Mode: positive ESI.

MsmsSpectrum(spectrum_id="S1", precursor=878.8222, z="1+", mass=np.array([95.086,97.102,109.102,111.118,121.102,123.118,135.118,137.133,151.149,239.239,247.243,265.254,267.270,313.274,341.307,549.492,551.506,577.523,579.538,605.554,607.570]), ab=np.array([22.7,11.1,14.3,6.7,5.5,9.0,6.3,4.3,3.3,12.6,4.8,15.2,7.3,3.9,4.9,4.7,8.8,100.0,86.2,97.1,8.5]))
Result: Lipid: TG 52:1 (C55H104O6, [M+NH4]+). Only the total of carbons and double bonds is known. tR 28.8 min.
Peak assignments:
  95.086 C7H11+
  97.102 C7H13+
  109.102 C8H13+
  111.118 C8H15+
  121.102 C9H13+
  123.118 C9H15+
  135.118 C10H15+
  137.133 C10H17+
  239.239 C16H31O+
  247.243 C18H31+
  265.254 C18H33O+
  267.270 C18H35O+
  341.307 C21H41O3+
  549.492 C35H65O4+
  551.506 C35H67O4+
  577.523 C37H69O4+
  579.538 C37H71O4+
  605.554 C39H73O4+
  607.570 C39H75O4+

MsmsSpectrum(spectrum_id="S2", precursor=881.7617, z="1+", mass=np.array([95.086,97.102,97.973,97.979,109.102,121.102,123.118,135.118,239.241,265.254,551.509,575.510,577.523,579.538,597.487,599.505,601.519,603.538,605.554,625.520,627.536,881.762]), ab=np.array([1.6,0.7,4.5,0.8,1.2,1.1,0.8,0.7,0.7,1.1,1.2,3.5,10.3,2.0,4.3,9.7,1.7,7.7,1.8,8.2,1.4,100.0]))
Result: Likely formula C55H102O6 ([M+Na]+, ion C55H102NaO6+). Class: Glycerolipids. tR 28.4 min.
Peak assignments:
  95.086 C7H11+
  97.102 C7H13+
  109.102 C8H13+
  121.102 C9H13+
  123.118 C9H15+
  135.118 C10H15+
  265.254 C18H33O+
  551.509 C35H67O4+
  577.523 C37H69O4+
  597.487 C37H66NaO4+
  601.519 C37H70NaO4+
  603.538 C39H71O4+
  605.554 C39H73O4+
  625.520 C39H70NaO4+
  881.762 precursor

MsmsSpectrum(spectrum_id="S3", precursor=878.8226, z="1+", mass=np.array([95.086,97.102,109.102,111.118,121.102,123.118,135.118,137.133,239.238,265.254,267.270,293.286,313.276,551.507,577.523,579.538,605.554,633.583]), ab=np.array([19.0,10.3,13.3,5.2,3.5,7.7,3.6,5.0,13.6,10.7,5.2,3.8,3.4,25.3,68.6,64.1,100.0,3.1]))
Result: [M+NH4]+ of TG 52:1, C55H104O6 (rule-based lipid annotation). Sum composition; the individual chains are not resolved. tR 28.7 min.
Peak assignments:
  95.086 C7H11+
  97.102 C7H13+
  109.102 C8H13+
  111.118 C8H15+
  123.118 C9H15+
  137.133 C10H17+
  239.238 C16H31O+
  265.254 C18H33O+
  267.270 C18H35O+
  551.507 C35H67O4+
  577.523 C37H69O4+
  579.538 C37H71O4+
  605.554 C39H73O4+

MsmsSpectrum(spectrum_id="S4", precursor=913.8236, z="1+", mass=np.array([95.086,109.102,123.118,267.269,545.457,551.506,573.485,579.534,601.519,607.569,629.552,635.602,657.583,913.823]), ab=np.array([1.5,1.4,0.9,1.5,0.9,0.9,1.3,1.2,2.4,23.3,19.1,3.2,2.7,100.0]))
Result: Likely formula C57H110O6 ([M+Na]+, ion C57H110NaO6+). Class: Glycerolipids. tR 29.7 min.
Peak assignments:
  95.086 C7H11+
  109.102 C8H13+
  267.269 C18H35O+
  551.506 C35H67O4+
  579.534 C35H72NaO4+
  601.519 C37H70NaO4+
  629.552 C39H74NaO4+
  635.602 C41H79O4+
  657.583 C41H78NaO4+
  913.823 precursor

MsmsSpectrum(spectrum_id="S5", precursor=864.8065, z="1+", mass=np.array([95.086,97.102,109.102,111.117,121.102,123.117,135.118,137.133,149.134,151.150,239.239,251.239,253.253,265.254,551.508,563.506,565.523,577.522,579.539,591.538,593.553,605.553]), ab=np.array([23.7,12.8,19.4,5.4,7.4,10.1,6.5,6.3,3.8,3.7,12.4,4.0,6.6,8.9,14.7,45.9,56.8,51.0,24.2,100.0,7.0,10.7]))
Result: [M+NH4]+ of TG 51:1, C54H102O6 (rule-based lipid annotation). Sum composition; the individual chains are not resolved. tR 28.6 min.
Peak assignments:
  95.086 C7H11+
  97.102 C7H13+
  109.102 C8H13+
  111.117 C8H15+
  121.102 C9H13+
  123.117 C9H15+
  135.118 C10H15+
  137.133 C10H17+
  239.239 C16H31O+
  251.239 C17H31O+
  265.254 C18H33O+
  551.508 C35H67O4+
  563.506 C36H67O4+
  565.523 C36H69O4+
  577.522 C37H69O4+
  579.539 C37H71O4+
  591.538 C38H71O4+
  593.553 C38H73O4+
  605.553 C39H73O4+

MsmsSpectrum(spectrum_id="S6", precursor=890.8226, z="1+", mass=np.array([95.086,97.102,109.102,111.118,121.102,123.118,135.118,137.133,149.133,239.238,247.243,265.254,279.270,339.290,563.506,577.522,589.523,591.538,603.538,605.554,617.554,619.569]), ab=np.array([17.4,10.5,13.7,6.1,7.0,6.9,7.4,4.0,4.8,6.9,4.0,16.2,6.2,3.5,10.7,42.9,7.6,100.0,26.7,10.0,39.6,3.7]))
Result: Level 3: TG 53:2 | C56H104O6 | [M+NH4]+. tR 28.5 min.
Peak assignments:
  95.086 C7H11+
  97.102 C7H13+
  109.102 C8H13+
  111.118 C8H15+
  121.102 C9H13+
  123.118 C9H15+
  135.118 C10H15+
  137.133 C10H17+
  149.133 C11H17+
  239.238 C16H31O+
  247.243 C18H31+
  265.254 C18H33O+
  279.270 C19H35O+
  563.506 C36H67O4+
  577.522 C37H69O4+
  589.523 C38H69O4+
  591.538 C38H71O4+
  603.538 C39H71O4+
  605.554 C39H73O4+
  617.554 C40H73O4+

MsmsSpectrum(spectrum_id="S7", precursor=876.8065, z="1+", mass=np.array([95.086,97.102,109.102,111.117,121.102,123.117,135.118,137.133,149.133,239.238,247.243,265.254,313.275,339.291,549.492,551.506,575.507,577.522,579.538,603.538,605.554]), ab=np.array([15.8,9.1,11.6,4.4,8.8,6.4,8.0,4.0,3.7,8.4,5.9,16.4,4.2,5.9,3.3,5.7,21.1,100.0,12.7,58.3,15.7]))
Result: triacylglycerol; TG 52:2; C55H102O6; [M+NH4]+. tR 28.4 min.
Peak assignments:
  95.086 C7H11+
  97.102 C7H13+
  109.102 C8H13+
  111.117 C8H15+
  121.102 C9H13+
  123.117 C9H15+
  135.118 C10H15+
  137.133 C10H17+
  239.238 C16H31O+
  247.243 C18H31+
  265.254 C18H33O+
  313.275 C19H37O3+
  339.291 C21H39O3+
  551.506 C35H67O4+
  575.507 C37H67O4+
  577.522 C37H69O4+
  579.538 C37H71O4+
  603.538 C39H71O4+
  605.554 C39H73O4+

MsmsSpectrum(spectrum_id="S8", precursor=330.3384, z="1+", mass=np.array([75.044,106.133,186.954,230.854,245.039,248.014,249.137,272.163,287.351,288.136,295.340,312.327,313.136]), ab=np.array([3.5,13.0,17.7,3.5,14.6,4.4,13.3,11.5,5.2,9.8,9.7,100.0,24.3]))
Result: Ion formula C20H44NO2+; adduct and structure open. tR 32.1 min.
Peak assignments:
  312.327 C20H42NO+ (loss of H2O)

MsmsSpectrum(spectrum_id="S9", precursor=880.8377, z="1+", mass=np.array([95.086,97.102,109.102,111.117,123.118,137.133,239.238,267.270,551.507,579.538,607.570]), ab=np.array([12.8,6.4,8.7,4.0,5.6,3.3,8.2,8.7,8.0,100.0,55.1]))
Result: Level 3: TG 52:0 | C55H106O6 | [M+NH4]+. tR 29.2 min.
Peak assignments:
  95.086 C7H11+
  97.102 C7H13+
  109.102 C8H13+
  111.117 C8H15+
  123.118 C9H15+
  239.238 C16H31O+
  267.270 C18H35O+
  551.507 C35H67O4+
  579.538 C37H71O4+
  607.570 C39H75O4+

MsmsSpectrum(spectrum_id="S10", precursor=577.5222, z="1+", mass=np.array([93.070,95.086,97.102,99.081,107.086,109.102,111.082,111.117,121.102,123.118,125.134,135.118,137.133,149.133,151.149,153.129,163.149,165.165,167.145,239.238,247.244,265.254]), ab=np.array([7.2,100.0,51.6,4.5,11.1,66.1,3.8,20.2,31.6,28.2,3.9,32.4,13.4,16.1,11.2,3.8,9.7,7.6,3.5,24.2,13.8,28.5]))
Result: Ion formula C37H69O4+; adduct and structure open. Class: Glycerolipids. tR 28.9 min.
Peak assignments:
  93.070 C7H9+
  95.086 C7H11+
  97.102 C7H13+
  99.081 C6H11O+
  107.086 C8H11+
  109.102 C8H13+
  111.117 C8H15+
  121.102 C9H13+
  123.118 C9H15+
  135.118 C10H15+
  137.133 C10H17+
  149.133 C11H17+
  151.149 C11H19+
  163.149 C12H19+
  165.165 C12H21+
  239.238 C16H31O+
  247.244 C18H31+
  265.254 C18H33O+

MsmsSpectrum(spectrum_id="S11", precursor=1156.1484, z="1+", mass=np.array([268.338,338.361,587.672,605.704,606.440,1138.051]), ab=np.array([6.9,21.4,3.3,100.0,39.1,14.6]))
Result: No confident match or formula. tR 28.5 min.

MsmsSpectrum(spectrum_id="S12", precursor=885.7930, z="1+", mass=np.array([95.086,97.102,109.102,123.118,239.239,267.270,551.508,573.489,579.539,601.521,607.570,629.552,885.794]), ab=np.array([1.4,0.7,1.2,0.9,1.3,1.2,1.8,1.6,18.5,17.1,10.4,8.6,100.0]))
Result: Likely formula C55H106O6 ([M+Na]+, ion C55H106NaO6+). tR 29.2 min.
Peak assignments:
  95.086 C7H11+
  109.102 C8H13+
  123.118 C9H15+
  239.239 C16H31O+
  267.270 C18H35O+
  551.508 C35H67O4+
  573.489 C35H66NaO4+
  579.539 C37H71O4+
  601.521 C37H70NaO4+
  607.570 C39H75O4+
  629.552 C39H74NaO4+
  885.794 precursor

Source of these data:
Species: Homo sapiens
MS platform: LTQ Orbitrap Velos
Sample metadata: strain: HEK293T; treatment: viral protein NSP9 plasmid; time: 48 h; material: cells
Title: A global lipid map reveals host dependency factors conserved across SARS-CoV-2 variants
